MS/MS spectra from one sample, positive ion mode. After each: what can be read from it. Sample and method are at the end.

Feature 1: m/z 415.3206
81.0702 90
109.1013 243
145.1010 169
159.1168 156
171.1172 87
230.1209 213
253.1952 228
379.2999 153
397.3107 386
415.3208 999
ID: Assigned ions: 397.3107 C27H41O2+, 253.1952 C19H25+, 145.1010 C11H13+, 109.1013 C8H13+. The ion is C27H43O3+. Likely class: Steroids and steroid derivatives. Confidence 1.00. Retention time: 4.5 min.

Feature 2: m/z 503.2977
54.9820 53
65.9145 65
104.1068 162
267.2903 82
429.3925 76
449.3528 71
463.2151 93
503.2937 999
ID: Unknown. Retention time: 4.5 min.

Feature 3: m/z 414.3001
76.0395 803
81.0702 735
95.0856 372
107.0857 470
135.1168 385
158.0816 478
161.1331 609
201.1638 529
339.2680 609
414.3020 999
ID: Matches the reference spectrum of Glycoursodeoxycholic acid. Formula C26H43NO5, ion [M+H-2H2O]+, structure CC(CCC(=O)NCC(=O)O)C1CCC2C3C(O)CC4CC(O)CCC4(C)C3CCC12C. Compound class: Lipids and lipid-like molecules > Steroids and steroid derivatives. Retention time: 4.5 min.

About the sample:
Source: Rattus norvegicus
Acquired on: Q Exactive
Material: cecum
Method: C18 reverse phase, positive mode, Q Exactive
Setting: site MI
Extract: 50% MeOH
Project: CMI - SEED - Cecum Metabolomics
